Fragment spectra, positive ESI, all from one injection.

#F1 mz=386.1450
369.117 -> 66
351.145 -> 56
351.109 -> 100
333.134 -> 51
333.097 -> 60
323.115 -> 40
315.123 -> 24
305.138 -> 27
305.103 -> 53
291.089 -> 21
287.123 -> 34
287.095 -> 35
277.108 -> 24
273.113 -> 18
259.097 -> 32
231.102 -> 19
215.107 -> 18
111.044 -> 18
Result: Ion C17H24NO9+, likely [M+NH4]+ of C17H20O9; structure open. RT 186 s.

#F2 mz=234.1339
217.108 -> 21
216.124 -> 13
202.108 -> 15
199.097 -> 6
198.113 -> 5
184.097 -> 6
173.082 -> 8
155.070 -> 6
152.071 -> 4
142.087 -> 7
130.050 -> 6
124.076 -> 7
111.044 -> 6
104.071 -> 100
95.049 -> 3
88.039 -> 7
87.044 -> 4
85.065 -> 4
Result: Ion C10H20NO5+, likely [M+H]+ of C10H19NO5; structure open. Likely class: Carboxylic acids and derivatives. RT 177 s.
Possible structures for C10H19NO5 [M+H]+ (probability): Methyl pantothenate, COC(=O)CCNC(=O)C(O)C(C)(C)CO: 0.43 | other: 0.57

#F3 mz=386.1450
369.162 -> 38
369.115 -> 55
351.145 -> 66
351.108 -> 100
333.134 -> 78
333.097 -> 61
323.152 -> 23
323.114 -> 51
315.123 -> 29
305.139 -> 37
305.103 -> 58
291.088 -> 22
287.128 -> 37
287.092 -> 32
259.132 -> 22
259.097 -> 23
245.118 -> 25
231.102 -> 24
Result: Ion C17H24NO9+, likely [M+NH4]+ of C17H20O9; structure open. RT 207 s.

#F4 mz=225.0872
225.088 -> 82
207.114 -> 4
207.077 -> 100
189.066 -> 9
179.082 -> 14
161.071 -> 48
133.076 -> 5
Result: Ion C10H13N2O4+, likely [M+H]+ of C10H12N2O4; structure open. RT 181 s.
Possible structures for C10H12N2O4 [M+H]+ (probability): 3-[5-(2-carboxyethyl)pyrazin-2-yl]propanoic acid, O=C(O)CCc1cnc(CCC(=O)O)cn1: 0.23 | other: 0.77

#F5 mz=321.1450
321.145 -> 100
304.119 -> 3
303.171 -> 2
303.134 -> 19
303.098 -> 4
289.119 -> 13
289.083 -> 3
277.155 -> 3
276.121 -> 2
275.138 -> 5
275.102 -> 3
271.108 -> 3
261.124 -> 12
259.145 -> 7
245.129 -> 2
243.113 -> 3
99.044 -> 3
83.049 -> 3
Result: Composition C16H21N2O5+; not identified further. RT 175 s.

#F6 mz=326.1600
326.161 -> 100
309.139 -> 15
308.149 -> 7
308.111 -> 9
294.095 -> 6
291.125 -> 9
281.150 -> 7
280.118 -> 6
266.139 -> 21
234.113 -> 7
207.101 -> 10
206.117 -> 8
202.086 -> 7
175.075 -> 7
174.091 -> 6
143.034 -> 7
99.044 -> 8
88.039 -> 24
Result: Composition C16H24NO6+; not identified further. RT 206 s.

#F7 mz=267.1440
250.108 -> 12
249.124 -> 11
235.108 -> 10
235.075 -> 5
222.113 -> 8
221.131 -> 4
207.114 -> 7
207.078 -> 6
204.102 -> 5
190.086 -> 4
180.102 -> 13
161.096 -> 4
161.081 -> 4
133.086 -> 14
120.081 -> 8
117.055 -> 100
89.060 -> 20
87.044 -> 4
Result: Ion C11H23O7+, likely [M+H]+ of C11H22O7; structure open. Likely class: Carboxylic acids and derivatives. RT 198 s.
Possible structures for C11H22O7 [M+H]+ (probability): COC(=O)COCCOCCOCCOCCO: 0.22 | other: 0.78

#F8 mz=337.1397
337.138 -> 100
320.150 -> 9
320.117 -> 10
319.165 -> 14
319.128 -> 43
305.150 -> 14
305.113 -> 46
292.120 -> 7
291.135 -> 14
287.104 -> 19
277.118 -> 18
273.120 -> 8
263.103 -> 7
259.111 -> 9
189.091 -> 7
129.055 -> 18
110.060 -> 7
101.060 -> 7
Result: Composition C16H21N2O6+; not identified further. RT 203 s.

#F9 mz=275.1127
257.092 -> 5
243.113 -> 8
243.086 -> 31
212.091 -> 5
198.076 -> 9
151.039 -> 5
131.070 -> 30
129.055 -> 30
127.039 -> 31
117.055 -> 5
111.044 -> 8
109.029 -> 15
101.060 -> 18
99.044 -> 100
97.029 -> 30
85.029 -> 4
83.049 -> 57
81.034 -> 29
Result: Composition C12H19O7+; not identified further. RT 200 s.

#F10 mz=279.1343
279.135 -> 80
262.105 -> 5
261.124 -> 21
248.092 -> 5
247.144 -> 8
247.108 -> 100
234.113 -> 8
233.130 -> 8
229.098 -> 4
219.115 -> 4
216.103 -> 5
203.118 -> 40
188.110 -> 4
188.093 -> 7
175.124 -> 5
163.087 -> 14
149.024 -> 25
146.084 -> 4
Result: Ion C14H19N2O4+, likely [M+H]+ of C14H18N2O4; structure open. RT 193 s.

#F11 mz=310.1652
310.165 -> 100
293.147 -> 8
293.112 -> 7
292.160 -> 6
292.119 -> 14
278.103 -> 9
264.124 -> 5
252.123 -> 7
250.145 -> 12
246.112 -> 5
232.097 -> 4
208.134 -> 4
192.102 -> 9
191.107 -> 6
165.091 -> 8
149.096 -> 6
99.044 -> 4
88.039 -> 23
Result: Composition C16H24NO5+; not identified further. RT 185 s.

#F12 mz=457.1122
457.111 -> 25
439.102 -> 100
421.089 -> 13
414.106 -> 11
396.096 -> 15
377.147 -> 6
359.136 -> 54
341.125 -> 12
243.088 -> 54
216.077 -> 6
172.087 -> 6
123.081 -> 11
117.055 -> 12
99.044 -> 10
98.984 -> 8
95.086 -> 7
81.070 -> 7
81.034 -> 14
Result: Tentative: flavin mononucleotide (C17H21N4O9P, [M+H]+), Cc1cc2nc3c(=O)[nH]c(=O)nc-3n(CC(O)C(O)C(O)COP(=O)(O)O)c2cc1C, or a close isomer. (Nucleosides, nucleotides, and analogues > Flavin nucleotides). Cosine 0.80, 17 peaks. RT 198 s.

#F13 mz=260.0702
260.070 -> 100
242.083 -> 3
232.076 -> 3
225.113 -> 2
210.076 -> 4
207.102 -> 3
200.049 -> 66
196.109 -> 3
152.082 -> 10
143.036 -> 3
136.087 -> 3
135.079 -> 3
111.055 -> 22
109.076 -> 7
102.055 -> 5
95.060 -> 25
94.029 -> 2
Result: Ion C9H14N3O4S+, likely [M+H]+ of C9H13N3O4S; structure open. Likely class: Carboxylic acids and derivatives. RT 202 s.

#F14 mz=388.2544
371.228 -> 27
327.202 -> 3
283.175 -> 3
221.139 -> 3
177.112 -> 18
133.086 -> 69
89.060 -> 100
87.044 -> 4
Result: [M+NH4]+ of C16H34O9: Octaethylene glycol, OCCOCCOCCOCCOCCOCCOCCOCCO. Likely class: Organooxygen compounds. RT 201 s.
Possible structures for C16H34O9 [M+NH4]+ (probability): Octaethylene glycol, OCCOCCOCCOCCOCCOCCOCCOCCO: 0.91 | other: 0.09

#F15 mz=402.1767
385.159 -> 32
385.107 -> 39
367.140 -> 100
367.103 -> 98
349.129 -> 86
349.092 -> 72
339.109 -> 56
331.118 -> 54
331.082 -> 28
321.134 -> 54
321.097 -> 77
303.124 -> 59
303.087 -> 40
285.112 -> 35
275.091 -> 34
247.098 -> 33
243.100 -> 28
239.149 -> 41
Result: Composition C18H28NO9+; not identified further. RT 176 s.

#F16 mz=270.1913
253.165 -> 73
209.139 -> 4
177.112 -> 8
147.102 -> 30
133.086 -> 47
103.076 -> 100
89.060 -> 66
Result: [M+NH4]+ of C11H24O6: 2,5,8,11,14-Pentaoxahexadecan-16-ol, COCCOCCOCCOCCOCCO. Likely class: Organooxygen compounds. RT 191 s.
Possible structures for C11H24O6 [M+NH4]+ (probability): 2,5,8,11,14-Pentaoxahexadecan-16-ol, COCCOCCOCCOCCOCCO: 0.95 | other: 0.05

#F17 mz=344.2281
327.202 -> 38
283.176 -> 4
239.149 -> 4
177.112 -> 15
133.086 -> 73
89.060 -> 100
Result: [M+NH4]+ of C14H30O8: heptaethylene glycol, OCCOCCOCCOCCOCCOCCOCCO. Likely class: Organooxygen compounds. RT 180 s.
Possible structures for C14H30O8 [M+NH4]+ (probability): heptaethylene glycol, OCCOCCOCCOCCOCCOCCOCCO: 0.96 | other: 0.04

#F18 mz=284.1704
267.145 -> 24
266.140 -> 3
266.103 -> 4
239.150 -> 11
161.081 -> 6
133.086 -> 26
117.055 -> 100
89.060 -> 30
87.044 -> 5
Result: Ion C11H26NO7+, likely [M+NH4]+ of C11H22O7; structure open. Likely class: Carboxylic acids and derivatives. RT 190 s.

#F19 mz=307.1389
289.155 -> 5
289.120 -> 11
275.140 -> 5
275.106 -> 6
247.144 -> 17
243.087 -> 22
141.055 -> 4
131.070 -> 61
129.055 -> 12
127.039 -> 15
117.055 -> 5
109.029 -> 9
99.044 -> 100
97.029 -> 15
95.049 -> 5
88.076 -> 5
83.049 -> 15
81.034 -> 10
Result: Composition C13H23O8+; not identified further. RT 200 s.

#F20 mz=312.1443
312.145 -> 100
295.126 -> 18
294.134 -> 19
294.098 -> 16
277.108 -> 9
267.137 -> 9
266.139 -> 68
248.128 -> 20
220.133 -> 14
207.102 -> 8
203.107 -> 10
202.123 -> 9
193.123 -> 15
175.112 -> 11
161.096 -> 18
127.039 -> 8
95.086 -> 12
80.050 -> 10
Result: Ion C15H22NO6+, likely [M+H]+ of C15H21NO6; structure open. RT 191 s.
Possible structures for C15H21NO6 [M+H]+ (probability): Domoic acid, CC(=CC=CC(C)C(=O)O)C1CNC(C(=O)O)C1CC(=O)O: 0.11 | other: 0.89

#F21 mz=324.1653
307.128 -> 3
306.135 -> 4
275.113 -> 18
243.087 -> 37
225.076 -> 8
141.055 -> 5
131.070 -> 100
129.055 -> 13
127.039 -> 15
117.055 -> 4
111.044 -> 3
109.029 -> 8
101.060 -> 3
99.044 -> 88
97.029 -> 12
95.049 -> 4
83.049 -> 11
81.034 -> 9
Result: Ion C13H26NO8+, likely [M+NH4]+ of C13H22O8; structure open. RT 206 s.

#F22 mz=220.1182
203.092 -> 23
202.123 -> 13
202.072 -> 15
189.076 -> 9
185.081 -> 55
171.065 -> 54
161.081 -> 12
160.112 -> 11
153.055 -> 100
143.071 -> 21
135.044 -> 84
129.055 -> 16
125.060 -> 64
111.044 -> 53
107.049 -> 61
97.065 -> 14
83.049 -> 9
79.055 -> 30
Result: Ion C9H18NO5+, likely [M+NH4]+ of C9H14O5; structure open. RT 189 s.

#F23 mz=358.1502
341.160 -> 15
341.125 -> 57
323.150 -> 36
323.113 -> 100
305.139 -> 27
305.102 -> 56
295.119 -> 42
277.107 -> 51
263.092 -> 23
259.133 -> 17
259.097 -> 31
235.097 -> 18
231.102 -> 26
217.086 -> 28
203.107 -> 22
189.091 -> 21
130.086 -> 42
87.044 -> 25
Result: Composition C16H24NO8+; not identified further. RT 204 s.

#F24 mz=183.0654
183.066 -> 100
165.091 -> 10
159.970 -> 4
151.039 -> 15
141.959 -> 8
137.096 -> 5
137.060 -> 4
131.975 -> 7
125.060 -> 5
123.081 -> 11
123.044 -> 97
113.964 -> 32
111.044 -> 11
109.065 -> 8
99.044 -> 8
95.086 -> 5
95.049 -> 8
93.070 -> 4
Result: Composition C9H11O4+; not identified further. RT 193 s.

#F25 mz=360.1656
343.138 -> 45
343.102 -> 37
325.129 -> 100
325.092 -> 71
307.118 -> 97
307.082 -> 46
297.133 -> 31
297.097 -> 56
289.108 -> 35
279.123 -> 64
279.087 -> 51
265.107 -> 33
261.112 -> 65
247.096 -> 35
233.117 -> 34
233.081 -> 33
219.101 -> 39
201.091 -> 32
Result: Composition C16H26NO8+; not identified further. RT 199 s.

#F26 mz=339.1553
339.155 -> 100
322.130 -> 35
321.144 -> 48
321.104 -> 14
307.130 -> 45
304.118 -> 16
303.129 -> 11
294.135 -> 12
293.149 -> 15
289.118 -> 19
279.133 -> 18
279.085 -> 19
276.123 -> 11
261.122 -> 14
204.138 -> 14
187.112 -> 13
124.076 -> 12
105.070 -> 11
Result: Composition C16H23N2O6+; not identified further. RT 199 s.

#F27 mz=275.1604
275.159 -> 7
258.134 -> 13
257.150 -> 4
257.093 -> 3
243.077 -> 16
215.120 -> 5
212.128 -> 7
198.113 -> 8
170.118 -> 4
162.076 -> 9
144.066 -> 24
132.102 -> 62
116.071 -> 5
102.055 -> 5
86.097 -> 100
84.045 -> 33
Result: Level 3: related to the [M+H]+ ion of gamma-Glutamylleucine, CC(C)CC(N=C(O)CCC(N)C(=O)O)C(=O)O, with +CH2 (+14.0157 Da). Ion C12H23N2O5+, neutral C12H22N2O5. Most simply one more CH2 (methylated form or homolog), position undetermined. The link is tentative. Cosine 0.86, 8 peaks. RT 178 s.

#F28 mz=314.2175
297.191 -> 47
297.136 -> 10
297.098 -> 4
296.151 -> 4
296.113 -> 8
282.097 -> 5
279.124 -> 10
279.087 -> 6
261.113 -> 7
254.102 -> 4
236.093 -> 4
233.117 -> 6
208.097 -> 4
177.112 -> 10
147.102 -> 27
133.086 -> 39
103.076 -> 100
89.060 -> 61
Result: Ion C13H32NO7+, likely [M+NH4]+ of C13H28O7; structure open. RT 205 s.
Possible structures for C13H28O7 [M+NH4]+ (probability): hexaethylene glycol monomethyl ether, COCCOCCOCCOCCOCCOCCO: 0.46 | other: 0.54

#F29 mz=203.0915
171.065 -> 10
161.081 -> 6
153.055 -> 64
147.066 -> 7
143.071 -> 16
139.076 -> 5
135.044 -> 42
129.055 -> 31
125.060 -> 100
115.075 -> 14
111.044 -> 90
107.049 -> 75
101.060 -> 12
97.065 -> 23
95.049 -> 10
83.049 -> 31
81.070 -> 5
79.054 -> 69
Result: Composition C9H15O5+; not identified further. RT 200 s.

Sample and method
Source given for the study: Ocean Environmental Samples
Mass spectrometer: Q Exactive
Method: Q Exactive
Title: 220420 EcoHABMBARI0421 EnvMetabOrbi
Keywords: Ocean
